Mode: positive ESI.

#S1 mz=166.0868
62.061	7 (C2H8NO+)
74.061	44 (C3H8NO+)
100.076	8 (C5H10NO+)
118.087	6
120.081	22 (C8H10N+)
121.090	6 (C8H11N+•)
124.087	7
130.087	2
148.098	23
166.087	100 (precursor)
-> The ion is C9H12NO2+. Observed at 5.4 min. Energy setting: 35.
Chance of each structure for C9H11NO2 [M+H]+: 2-(4-aminophenyl)propanoic acid, CC(C(=O)O)c1ccc(N)cc1: 10%; Phenylalanine, NC(Cc1ccccc1)C(=O)O: 5%; none of these: 85%

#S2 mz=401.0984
71.050	31 (C4H7O+)
82.990	7 (H4O3P+)
83.050	18 (C5H7O+)
89.061	8 (C4H9O2+)
101.061	56 (C5H9O2+)
119.071	100 (C5H11O3+)
137.081	23 (C5H13O4+)
165.032	7 (C5H10O4P+)
201.053	60 (C5H14O6P+)
-> The ion is C10H27O12P2+. Observed at 5.4 min. Energy setting: 35.

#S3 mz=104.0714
57.035	6 (C3H5O+)
58.066	100 (C3H8N+)
86.061	40 (C4H8NO+)
104.071	84 (precursor)
-> The ion is C4H10NO2+. Observed at 5.6 min. Energy setting: 35.

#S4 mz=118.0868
72.082	100 (C4H10N+)
118.087	26 (precursor)
-> The ion is C5H12NO2+. Class: Carboxylic acids and derivatives. Observed at 5.7 min. Energy setting: 35.

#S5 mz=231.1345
70.066	16 (C4H8N+)
116.071	100 (C5H10NO2+)
-> The ion is C10H19N2O4+. Class: Carboxylic acids and derivatives. Observed at 5.9 min. Energy setting: 35.

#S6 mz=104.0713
56.050	19 (C3H6N+)
57.035	17 (C3H5O+)
58.066	83 (C3H8N+)
70.013	5
75.045	6 (C3H7O2+)
76.955	5
86.061	95 (C4H8NO+)
104.072	100 (precursor)
-> The ion is C4H10NO2+. Class: Carboxylic acids and derivatives. Observed at 6.1 min. Energy setting: 35.

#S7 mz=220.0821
84.045	16 (C4H6NO+)
124.040	5 (C6H6NO2+)
126.056	6 (C6H8NO2+)
142.050	63 (C6H8NO3+)
144.066	10 (C6H10NO3+)
154.050	100 (C7H8NO3+)
184.061	9 (C8H10NO4+)
202.072	4 (C8H12NO5+)
205.160	5
-> The ion is C8H14NO6+. Observed at 6.5 min. Energy setting: 35.
Chance of each structure: O=C(CO)NC1C(O)OC(CO)C(O)C1O as [M+H-H2O]+: 18%; CC(=O)NC1C(=O)OC(CO)C(O)C1O as [M+H]+: 14%; N-glycolyl-mannosamine, O=CC(NC(=O)CO)C(O)C(O)C(O)CO as [M+H-H2O]+: 6%; none of these: 62%

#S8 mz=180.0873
57.035	5 (C3H5O+)
60.045	12 (C2H6NO+)
69.035	6 (C4H5O+)
76.040	30 (C2H6NO2+)
85.029	32 (C4H5O2+)
87.045	5 (C4H7O2+)
88.040	100 (C3H6NO2+)
97.029	6 (C5H5O2+)
114.056	17 (C5H8NO2+)
115.040	4 (C5H7O3+)
116.071	4 (C5H10NO2+)
127.040	22 (C6H7O3+)
134.082	26 (C5H12NO3+)
144.066	7 (C6H10NO3+)
145.050	13 (C6H9O4+)
162.077	9 (C6H12NO4+)
180.088	39 (precursor)
-> Likely formula C6H13NO5 ([M+H]+, ion C6H14NO5+). Observed at 6.7 min. Energy setting: 35.
Chance of each structure for C6H13NO5 [M+H]+: 2-(2,3,4-trihydroxybutylamino)acetic acid, O=C(O)CNCC(O)C(O)CO: 42%; Tricine, O=C(O)CNC(CO)(CO)CO: 22%; 2-amino-3-(2,3-dihydroxypropoxy)propanoic acid, NC(COCC(O)CO)C(=O)O: 5%; none of these: 31%

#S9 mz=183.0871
57.034	7 (C3H5O+)
61.029	11 (C2H5O2+)
69.034	100 (C4H5O+)
71.050	9 (C4H7O+)
73.029	5 (C3H5O2+)
81.034	7 (C5H5O+)
83.050	43 (C5H7O+)
85.029	36 (C4H5O2+)
87.045	16 (C4H7O2+)
91.040	5 (C3H7O3+)
99.045	19 (C5H7O2+)
103.040	13 (C4H7O3+)
111.045	38 (C6H7O2+)
126.023	5
129.055	34 (C6H9O3+)
147.065	9 (C6H11O4+)
-> [M+H]+ of C6H14O6. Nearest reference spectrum Mannitol, OCC(O)C(O)C(O)C(O)CO; the fit is partial, so an isomer is as likely. (Organic oxygen compounds / Organooxygen compounds). Observed at 6.8 min. Energy setting: 35.

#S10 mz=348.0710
97.029	6 (C5H5O2+)
136.062	100 (C5H6N5+)
-> The ion is C10H15N5O7P+. Class: Purine nucleotides. Observed at 7.5 min. Energy setting: 35.

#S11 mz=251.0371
108.012	5 (C2H6NO2S+)
126.023	100 (C2H8NO3S+)
-> The ion is C4H15N2O6S2+. Observed at 7.6 min. Energy setting: 35.

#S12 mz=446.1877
61.029	7 (C2H5O2+)
73.029	5 (C3H5O2+)
85.029	19 (C4H5O2+)
91.040	22 (C3H7O3+)
97.029	14 (C5H5O2+)
103.040	6 (C4H7O3+)
104.071	24 (C4H10NO2+)
122.082	11 (C4H12NO3+)
127.040	8 (C6H7O3+)
128.071	15 (C6H10NO2+)
134.082	8 (C5H12NO3+)
145.050	6 (C6H9O4+)
146.082	100 (C6H12NO3+)
158.082	8 (C7H12NO3+)
170.082	17 (C8H12NO3+)
182.082	5 (C9H12NO3+)
188.093	29 (C8H14NO4+)
200.093	21 (C9H14NO4+)
212.093	9 (C10H14NO4+)
218.102	7
230.103	38 (C10H16NO5+)
248.114	70 (C10H18NO6+)
266.124	98 (C10H20NO7+)
428.180	9 (C16H30NO12+)
-> The ion is C16H32NO13+. Class: Organooxygen compounds. Observed at 7.6 min. Energy setting: 35.

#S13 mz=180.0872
85.030	100 (C4H5O2+)
89.061	65 (C4H9O2+)
89.898	58
-> The ion is C6H14NO5+. Observed at 8.0 min. Energy setting: 35.

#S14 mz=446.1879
61.030	6 (C2H5O2+)
73.029	6 (C3H5O2+)
85.029	16 (C4H5O2+)
91.040	17 (C3H7O3+)
97.029	13 (C5H5O2+)
98.061	6 (C5H8NO+)
103.040	9 (C4H7O3+)
104.071	25 (C4H10NO2+)
122.082	11 (C4H12NO3+)
127.040	9 (C6H7O3+)
128.071	15 (C6H10NO2+)
134.082	10 (C5H12NO3+)
145.051	5 (C6H9O4+)
146.082	100 (C6H12NO3+)
170.082	18 (C8H12NO3+)
182.082	4 (C9H12NO3+)
184.074	6
188.092	35 (C8H14NO4+)
200.093	25 (C9H14NO4+)
212.093	8 (C10H14NO4+)
218.103	10 (C9H16NO5+)
230.103	47 (C10H16NO5+)
248.114	79 (C10H18NO6+)
266.124	99 (C10H20NO7+)
284.137	5 (C10H22NO8+)
428.178	8 (C16H30NO12+)
-> The ion is C16H32NO13+. Class: Organooxygen compounds. Observed at 8.0 min. Energy setting: 35.

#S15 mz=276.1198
84.045	31 (C4H6NO+)
101.072	7 (C4H9N2O+)
130.050	100 (C5H8NO3+)
147.077	25 (C5H11N2O3+)
168.066	4 (C8H10NO3+)
196.061	5 (C9H10NO4+)
234.186	11
-> The ion is C10H18N3O6+. Class: Carboxylic acids and derivatives. Observed at 8.6 min. Energy setting: 35.

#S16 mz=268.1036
60.045	22 (C2H6NO+)
83.922	15
85.029	21 (C4H5O2+)
106.051	100 (C3H8NO3+)
116.116	20
136.062	32
152.058	20
-> Likely formula C9H17NO8 ([M+H]+, ion C9H18NO8+). Observed at 8.8 min. Energy setting: 35.
Chance of each structure for C9H17NO8 [M+H]+: O-(alpha-mannosyl)-serine, NC(COC1OC(CO)C(O)C(O)C1O)C(=O)O: 14%; O=C(O)C(CO)NC1OC(CO)C(O)C(O)C1O: 14%; none of these: 72%

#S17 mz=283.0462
142.027	100 (C2H9NO4P+)
-> The ion is C4H17N2O8P2+. Observed at 8.9 min. Energy setting: 35.

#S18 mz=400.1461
61.029	4 (C2H5O2+)
76.040	15 (C2H6NO2+)
85.029	9 (C4H5O2+)
88.040	29 (C3H6NO2+)
91.040	11 (C3H7O3+)
97.029	23 (C5H5O2+)
127.040	10 (C6H7O3+)
145.050	5 (C6H9O4+)
154.050	23 (C7H8NO3+)
156.067	6 (C7H10NO3+)
174.077	6 (C7H12NO4+)
193.134	47
202.072	100 (C8H12NO5+)
220.082	92 (C8H14NO6+)
313.178	5
-> Likely formula C14H25NO12 ([M+H]+, ion C14H26NO12+). Observed at 9.0 min. Energy setting: 35.
Chance of each structure for C14H25NO12 [M+H]+: O=C(O)CNCC1(O)OC(CO)C(OC2OC(CO)C(O)C(O)C2O)C1O: 15%; none of these: 85%

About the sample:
Species: Mus musculus
Instrument: Thermo Q Exactive Orbitrap
Preparation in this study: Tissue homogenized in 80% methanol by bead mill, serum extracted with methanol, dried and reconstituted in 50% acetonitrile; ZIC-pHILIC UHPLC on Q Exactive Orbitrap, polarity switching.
Time: embryonic day 10
Genotype: Akita diabetic dam
Health: diabetic pregnancy (hyperglycemic)
Treatment: 13C-glucose infusion of dam for 3 hours
Material: fetal heart
Project: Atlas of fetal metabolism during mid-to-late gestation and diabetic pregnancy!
